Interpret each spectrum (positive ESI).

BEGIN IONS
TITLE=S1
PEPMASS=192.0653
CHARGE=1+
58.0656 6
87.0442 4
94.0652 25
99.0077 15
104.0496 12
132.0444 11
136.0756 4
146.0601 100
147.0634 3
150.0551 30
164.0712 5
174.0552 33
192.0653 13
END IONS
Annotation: Main product ions: 174.0552 C10H8NO2+, 146.0601 C9H8NO+. Ion formula C10H10NO3+; adduct and structure open. RT = 0.5 min

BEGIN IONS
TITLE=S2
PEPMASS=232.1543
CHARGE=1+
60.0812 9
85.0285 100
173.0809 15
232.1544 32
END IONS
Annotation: Ion formula C11H22NO4+; adduct and structure open. Class: Fatty Acyls. RT = 0.6 min

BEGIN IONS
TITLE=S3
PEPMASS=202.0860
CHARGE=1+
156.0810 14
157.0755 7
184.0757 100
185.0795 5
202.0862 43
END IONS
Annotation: Formula C12H11NO2 ([M+H]+), rings plus double bonds: 8. No structure assigned. RT = 0.9 min

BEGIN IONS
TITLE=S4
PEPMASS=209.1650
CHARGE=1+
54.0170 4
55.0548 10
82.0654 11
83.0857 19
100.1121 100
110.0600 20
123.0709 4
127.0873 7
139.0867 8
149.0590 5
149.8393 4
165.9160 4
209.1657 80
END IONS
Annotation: Ion formula C12H21N2O+; adduct and structure open. RT = 1.2 min

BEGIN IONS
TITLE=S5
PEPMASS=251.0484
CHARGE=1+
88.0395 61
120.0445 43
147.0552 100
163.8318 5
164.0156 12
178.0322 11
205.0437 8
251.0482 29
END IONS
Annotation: C11H11N2O3S+; most likely C11H10N2O3S as [M+H]+. No structure assigned. RT = 1.6 min.
Ranked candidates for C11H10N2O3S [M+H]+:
  O=C(O)C1CSC2(N1)C(=O)Nc1ccccc12 (0.26)
  O=C(O)C1CSC2Nc3ccccc3C(=O)N21 (in silico) (0.09)
  other (0.65)

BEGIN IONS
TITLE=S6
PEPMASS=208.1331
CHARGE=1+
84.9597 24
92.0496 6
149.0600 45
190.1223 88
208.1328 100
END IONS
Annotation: Ion formula C12H18NO2+; adduct and structure open. RT = 2.2 min

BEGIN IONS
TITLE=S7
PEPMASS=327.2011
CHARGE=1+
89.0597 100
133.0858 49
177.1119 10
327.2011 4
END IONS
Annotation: Fragments: 177.1119 C8H17O4+, 133.0858 C6H13O3+, 89.0597 C4H9O2+. [M+H]+ of C14H30O8: heptaethylene glycol, OCCOCCOCCOCCOCCOCCOCCO. RT = 2.3 min.
Ranked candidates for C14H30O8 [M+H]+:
  heptaethylene glycol, OCCOCCOCCOCCOCCOCCOCCO (0.97)
  other (0.03)

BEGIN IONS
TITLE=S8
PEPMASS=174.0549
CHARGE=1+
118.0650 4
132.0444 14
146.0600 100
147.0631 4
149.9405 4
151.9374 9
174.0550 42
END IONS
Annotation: Ion formula C10H8NO2+; adduct and structure open. RT = 2.5 min.
Ranked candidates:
  (2-oxo-2,3-dihydro-1H-indol-3-yl)acetic acid, O=C(O)CC1C(O)=Nc2ccccc21 as [M+H-H2O]+ (0.26)
  N-Phenylmaleimide, O=C1C=CC(=O)N1c1ccccc1 as [M+H]+ (0.04)
  other (0.70)

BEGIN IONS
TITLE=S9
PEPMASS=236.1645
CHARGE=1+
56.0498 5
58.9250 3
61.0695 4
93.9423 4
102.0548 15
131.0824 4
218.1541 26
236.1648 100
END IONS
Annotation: Assigned ions: 218.1541 C14H20NO+, 102.0548 C4H8NO2+. Ion formula C14H22NO2+; adduct and structure open. RT = 2.8 min.
Ranked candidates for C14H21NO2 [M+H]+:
  3-(2-methoxy-3,4-dimethylphenyl)piperidin-3-ol, COc1c(C2(O)CCCNC2)ccc(C)c1C (0.09)
  3-(2-methoxy-4,5-dimethylphenyl)piperidin-3-ol, COc1cc(C)c(C)cc1C1(O)CCCNC1 (0.04)
  11-methyl-5-azatricyclo[8.4.0.01,5]tetradecane-6,12-dione, CC1C(=O)CCC23CCCN2C(=O)CCCC13 (0.03)
  other (0.84)

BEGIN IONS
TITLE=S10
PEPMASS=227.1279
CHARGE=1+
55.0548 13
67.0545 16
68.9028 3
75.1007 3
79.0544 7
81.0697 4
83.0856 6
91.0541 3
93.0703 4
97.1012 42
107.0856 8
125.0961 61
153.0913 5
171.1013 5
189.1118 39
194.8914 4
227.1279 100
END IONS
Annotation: Fragment formulas: 189.1118 C9H17O4+, 125.0961 C8H13O+, 97.1012 C7H13+. Ion formula C12H19O4+; adduct and structure open. RT = 3.1 min

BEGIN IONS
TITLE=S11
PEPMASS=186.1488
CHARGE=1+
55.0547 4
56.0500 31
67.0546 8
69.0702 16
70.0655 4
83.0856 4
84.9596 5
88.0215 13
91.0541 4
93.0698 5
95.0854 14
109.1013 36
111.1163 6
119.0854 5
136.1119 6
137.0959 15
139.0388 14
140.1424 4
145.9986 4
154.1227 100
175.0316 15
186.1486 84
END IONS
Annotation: Fragments: 154.1227 C9H16NO+, 109.1013 C8H13+, 56.0500 C3H6N+. C10H20NO2+; most likely C10H19NO2 as [M+H]+. No structure assigned. RT = 3.3 min.
Ranked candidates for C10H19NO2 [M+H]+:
  methyl 2-[1-(aminomethyl)cyclohexyl]acetate, COC(=O)CC1(CN)CCCCC1 (0.50)
  other (0.50)

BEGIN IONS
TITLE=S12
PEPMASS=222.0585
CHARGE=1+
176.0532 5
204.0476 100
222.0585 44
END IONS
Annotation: Peaks explained: 204.0476 C11H10NOS+, 176.0532 C10H10NS+. Ion formula C11H12NO2S+; adduct and structure open. RT = 3.4 min.
Ranked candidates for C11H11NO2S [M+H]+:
  4-(1,3-benzothiazol-2-yl)butanoic acid, O=C(O)CCCc1nc2ccccc2s1 (0.25)
  other (0.75)

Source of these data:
Sample origin: Rattus norvegicus
Mass spectrometer: Q Exactive
Preparation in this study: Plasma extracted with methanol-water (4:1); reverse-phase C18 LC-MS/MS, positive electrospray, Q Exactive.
This injection: light cycle: normal light-dark; material: blood plasma; latitude and longitude as deposited: 40.10 N, 102.50 W; treatment: control diet; extract: methanol-water (4:1); strain: Sprague-Dawley; method: C18 reverse phase, positive mode, Q Exactive; time: day 60
Project: ONR Primary - Rat - plasma
